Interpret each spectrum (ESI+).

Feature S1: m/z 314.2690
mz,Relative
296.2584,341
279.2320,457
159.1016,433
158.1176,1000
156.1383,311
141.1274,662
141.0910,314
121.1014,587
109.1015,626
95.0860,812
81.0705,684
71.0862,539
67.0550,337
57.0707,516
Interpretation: Composition C18H36NO3+; not identified further. (p = 1.00). Elutes at 4.7 min.
Peak formulas, by exact mass: 296.2584 C18H34NO2+ loss of H2O | 279.2320 C18H31O2+ loss of H2O + NH3 | 159.1016 C8H15O3+ | 158.1176 C8H16NO2+ | 156.1383 C9H18NO+ | 141.1274 C9H17O+ | 141.0910 C8H13O2+ | 121.1014 C9H13+ | 109.1015 C8H13+ | 95.0860 C7H11+ | 81.0705 C6H9+ | 71.0862 C5H11+ | 67.0550 C5H7+ | 57.0707 C4H9+

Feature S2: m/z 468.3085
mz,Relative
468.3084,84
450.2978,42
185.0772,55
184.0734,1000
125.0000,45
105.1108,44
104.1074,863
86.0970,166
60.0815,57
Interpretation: Fragments are those of a lysophosphatidylcholine. Mass fits LPC 14:0, C22H46NO7P, as [M+H]+. The spectrum gives chain length, not branching or attachment site. Elutes at 4.8 min.
Peak formulas, by exact mass: 468.3084 C22H47NO7P+ precursor | 184.0734 C5H15NO4P+ | 125.0000 C2H6O4P+ | 104.1074 C5H14NO+ | 86.0970 C5H12N+ | 60.0815 C3H10N+

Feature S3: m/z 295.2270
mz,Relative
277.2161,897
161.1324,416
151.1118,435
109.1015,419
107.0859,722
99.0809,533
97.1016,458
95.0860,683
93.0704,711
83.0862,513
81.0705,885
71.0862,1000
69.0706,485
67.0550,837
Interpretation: Composition C18H31O3+; not identified further. (p = 1.00). Elutes at 4.9 min.
Peak formulas, by exact mass: 277.2161 C18H29O2+ loss of H2O | 161.1324 C12H17+ | 151.1118 C10H15O+ | 109.1015 C8H13+ | 107.0859 C8H11+ | 99.0809 C6H11O+ | 97.1016 C7H13+ | 95.0860 C7H11+ | 93.0704 C7H9+ | 83.0862 C6H11+ | 81.0705 C6H9+ | 71.0862 C5H11+ | 69.0706 C5H9+ | 67.0550 C5H7+

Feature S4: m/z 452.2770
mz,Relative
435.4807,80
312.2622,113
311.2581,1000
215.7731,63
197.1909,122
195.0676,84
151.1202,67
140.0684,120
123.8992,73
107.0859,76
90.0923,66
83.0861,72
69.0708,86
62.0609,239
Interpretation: Lipid: LPE 16:1 (C21H42NO7P, [M+H]+). Elutes at 4.9 min.
Peak formulas, by exact mass: 311.2581 C19H35O3+ | 197.1909 C13H25O+ | 107.0859 C8H11+ | 90.0923 C4H12NO+ | 83.0861 C6H11+ | 69.0708 C5H9+ | 62.0609 C2H8NO+

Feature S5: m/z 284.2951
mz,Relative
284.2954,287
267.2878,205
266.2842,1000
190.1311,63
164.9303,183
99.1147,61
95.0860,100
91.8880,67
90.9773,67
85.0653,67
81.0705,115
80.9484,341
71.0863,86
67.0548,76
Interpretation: C18H38NO+; most likely C18H37NO as [M+H]+. No structure assigned. (p = 0.92). Elutes at 4.9 min.
Peak formulas, by exact mass: 284.2954 C18H38NO+ precursor | 266.2842 C18H36N+ loss of H2O | 95.0860 C7H11+ | 85.0653 C5H9O+ | 81.0705 C6H9+ | 71.0863 C5H11+ | 67.0548 C5H7+

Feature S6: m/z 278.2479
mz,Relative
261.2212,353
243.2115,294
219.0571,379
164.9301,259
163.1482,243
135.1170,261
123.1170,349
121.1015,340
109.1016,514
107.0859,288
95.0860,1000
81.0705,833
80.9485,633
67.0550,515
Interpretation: Composition C18H32NO+; not identified further. (p = 0.96). Elutes at 4.9 min.
Peak formulas, by exact mass: 261.2212 C18H29O+ loss of NH3 | 243.2115 C18H27+ loss of H2O + NH3 | 163.1482 C12H19+ | 135.1170 C10H15+ | 123.1170 C9H15+ | 121.1015 C9H13+ | 109.1016 C8H13+ | 107.0859 C8H11+ | 95.0860 C7H11+ | 81.0705 C6H9+ | 67.0550 C5H7+

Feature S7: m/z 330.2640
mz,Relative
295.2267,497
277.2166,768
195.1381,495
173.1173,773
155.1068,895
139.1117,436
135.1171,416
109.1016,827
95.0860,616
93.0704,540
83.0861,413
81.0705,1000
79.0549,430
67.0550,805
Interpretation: C18H36NO4+; most likely C18H32O4 as [M+NH4]+. No structure assigned. (p = 0.97). Elutes at 4.9 min.
Peak formulas, by exact mass: 295.2267 C18H31O3+ loss of H2O + NH3 | 277.2166 C18H29O2+ loss of 2 H2O + NH3 | 173.1173 C9H17O3+ | 155.1068 C9H15O2+ | 139.1117 C9H15O+ | 135.1171 C10H15+ | 109.1016 C8H13+ | 95.0860 C7H11+ | 93.0704 C7H9+ | 83.0861 C6H11+ | 81.0705 C6H9+ | 79.0549 C6H7+ | 67.0550 C5H7+

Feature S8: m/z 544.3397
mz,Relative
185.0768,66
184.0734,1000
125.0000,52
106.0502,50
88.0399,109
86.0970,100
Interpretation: Lipid: LPC 20:4 (C28H50NO7P, [M+H]+). Elutes at 5.1 min.
Peak formulas, by exact mass: 184.0734 C5H15NO4P+ | 125.0000 C2H6O4P+ | 106.0502 C3H8NO3+ | 88.0399 C3H6NO2+ | 86.0970 C5H12N+

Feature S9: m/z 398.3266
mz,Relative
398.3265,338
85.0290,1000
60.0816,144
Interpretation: Lipid: CAR 16:1 (C23H43NO4, [M+H]+). Double-bond position and branching are not determined. Elutes at 5.1 min.
Peak formulas, by exact mass: 398.3265 C23H44NO4+ precursor | 85.0290 C4H5O2+ | 60.0816 C3H10N+

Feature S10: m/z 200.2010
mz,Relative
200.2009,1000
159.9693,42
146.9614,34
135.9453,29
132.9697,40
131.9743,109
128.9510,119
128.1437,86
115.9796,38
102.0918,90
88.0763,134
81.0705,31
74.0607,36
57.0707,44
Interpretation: C12H26NO+; most likely C12H25NO as [M+H]+. No structure assigned. (p = 0.92). Elutes at 5.1 min.
Peak formulas, by exact mass: 200.2009 C12H26NO+ precursor | 128.1437 C8H18N+ loss of C4H8O | 102.0918 C5H12NO+ loss of C7H14 | 88.0763 C4H10NO+ | 81.0705 C6H9+ | 74.0607 C3H8NO+ | 57.0707 C4H9+

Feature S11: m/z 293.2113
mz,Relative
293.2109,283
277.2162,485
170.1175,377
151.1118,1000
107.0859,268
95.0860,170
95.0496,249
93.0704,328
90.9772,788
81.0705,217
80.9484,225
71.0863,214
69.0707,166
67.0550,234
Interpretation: Composition C18H29O3+; not identified further. (p = 1.00). Elutes at 5.2 min.
Peak formulas, by exact mass: 293.2109 C18H29O3+ precursor | 151.1118 C10H15O+ | 107.0859 C8H11+ | 95.0860 C7H11+ | 95.0496 C6H7O+ | 93.0704 C7H9+ | 81.0705 C6H9+ | 71.0863 C5H11+ | 69.0707 C5H9+ | 67.0550 C5H7+

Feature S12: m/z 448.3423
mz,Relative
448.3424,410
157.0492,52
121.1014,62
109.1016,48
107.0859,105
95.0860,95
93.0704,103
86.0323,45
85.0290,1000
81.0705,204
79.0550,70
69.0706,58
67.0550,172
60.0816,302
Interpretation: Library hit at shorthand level: CAR 20:4 | C27H45NO4 | [M+H]+. Compound class: acylcarnitine. Elutes at 5.3 min.
Peak formulas, by exact mass: 448.3424 C27H46NO4+ precursor | 157.0492 C7H9O4+ | 121.1014 C9H13+ | 109.1016 C8H13+ | 107.0859 C8H11+ | 95.0860 C7H11+ | 93.0704 C7H9+ | 85.0290 C4H5O2+ | 81.0705 C6H9+ | 79.0550 C6H7+ | 69.0706 C5H9+ | 67.0550 C5H7+ | 60.0816 C3H10N+

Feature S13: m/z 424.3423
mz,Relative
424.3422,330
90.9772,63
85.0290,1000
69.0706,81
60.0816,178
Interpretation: Composition C25H46NO4+; not identified further. Class: Fatty Acyls. (p = 1.00). Elutes at 5.3 min.
Peak formulas, by exact mass: 424.3422 C25H46NO4+ precursor | 85.0290 C4H5O2+ | 69.0706 C5H9+ | 60.0816 C3H10N+

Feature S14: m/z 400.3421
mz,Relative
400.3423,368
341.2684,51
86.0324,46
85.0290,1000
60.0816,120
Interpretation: Composition C23H46NO4+; not identified further. Class: Fatty Acyls. (p = 1.00). Elutes at 5.5 min.
Peak formulas, by exact mass: 400.3423 C23H46NO4+ precursor | 85.0290 C4H5O2+ | 60.0816 C3H10N+

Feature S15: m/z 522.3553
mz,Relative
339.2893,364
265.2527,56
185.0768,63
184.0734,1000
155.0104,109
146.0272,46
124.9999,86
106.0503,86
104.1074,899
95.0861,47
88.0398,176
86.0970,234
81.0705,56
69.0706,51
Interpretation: Level 3: LPC 18:1 | C26H52NO7P | [M+H]+. The chain is known only by its carbons and double bonds. Elutes at 5.5 min.
Peak formulas, by exact mass: 265.2527 C18H33O+ | 184.0734 C5H15NO4P+ | 155.0104 C3H8O5P+ | 124.9999 C2H6O4P+ | 106.0503 C3H8NO3+ | 104.1074 C5H14NO+ | 95.0861 C7H11+ | 88.0398 C3H6NO2+ | 86.0970 C5H12N+ | 81.0705 C6H9+ | 69.0706 C5H9+

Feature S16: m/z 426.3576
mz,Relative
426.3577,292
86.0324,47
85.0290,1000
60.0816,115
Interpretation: Composition C25H48NO4+; not identified further. Class: Fatty Acyls. (p = 1.00). Elutes at 5.6 min.
Peak formulas, by exact mass: 426.3577 C25H48NO4+ precursor | 85.0290 C4H5O2+ | 60.0816 C3H10N+

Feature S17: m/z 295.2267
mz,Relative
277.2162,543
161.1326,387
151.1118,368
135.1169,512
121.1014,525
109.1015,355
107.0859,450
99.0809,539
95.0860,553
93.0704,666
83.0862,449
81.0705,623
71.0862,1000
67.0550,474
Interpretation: Composition C18H31O3+; not identified further. (p = 1.00). Elutes at 5.6 min.
Peak formulas, by exact mass: 277.2162 C18H29O2+ loss of H2O | 161.1326 C12H17+ | 151.1118 C10H15O+ | 135.1169 C10H15+ | 121.1014 C9H13+ | 109.1015 C8H13+ | 107.0859 C8H11+ | 99.0809 C6H11O+ | 95.0860 C7H11+ | 93.0704 C7H9+ | 83.0862 C6H11+ | 81.0705 C6H9+ | 71.0862 C5H11+ | 67.0550 C5H7+

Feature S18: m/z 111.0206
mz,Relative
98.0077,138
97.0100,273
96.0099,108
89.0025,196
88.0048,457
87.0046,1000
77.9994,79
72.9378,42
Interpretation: No annotation. Elutes at 5.6 min.

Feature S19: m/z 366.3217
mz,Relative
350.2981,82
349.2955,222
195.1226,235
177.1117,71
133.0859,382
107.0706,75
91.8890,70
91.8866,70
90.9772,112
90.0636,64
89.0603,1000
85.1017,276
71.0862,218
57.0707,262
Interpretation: C19H44NO5+; most likely C19H40O5 as [M+NH4]+. No structure assigned. Class: Organooxygen compounds. (p = 0.98). Elutes at 5.7 min.
Peak formulas, by exact mass: 349.2955 C19H41O5+ loss of NH3 | 195.1226 C8H19O5+ | 107.0706 C4H11O3+ | 85.1017 C6H13+ | 71.0862 C5H11+ | 57.0707 C4H9+
Structure candidates for C19H40O5 [M+NH4]+, most likely first: 0.50 2-[2-[2-(2-undecoxyethoxy)ethoxy]ethoxy]ethanol, CCCCCCCCCCCOCCOCCOCCOCCO | 0.04 2-[2-[2-[2-(9-methyldecoxy)ethoxy]ethoxy]ethoxy]ethanol, CC(C)CCCCCCCCOCCOCCOCCOCCO | 0.46 something else

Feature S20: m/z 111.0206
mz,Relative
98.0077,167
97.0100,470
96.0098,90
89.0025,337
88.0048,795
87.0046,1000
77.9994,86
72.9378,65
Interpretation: No annotation. Elutes at 5.9 min.

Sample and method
Organism: Homo sapiens
Instrument: Q Exactive
Study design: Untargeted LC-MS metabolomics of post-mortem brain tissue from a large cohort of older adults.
Sample metadata: material: brain tissue
Project: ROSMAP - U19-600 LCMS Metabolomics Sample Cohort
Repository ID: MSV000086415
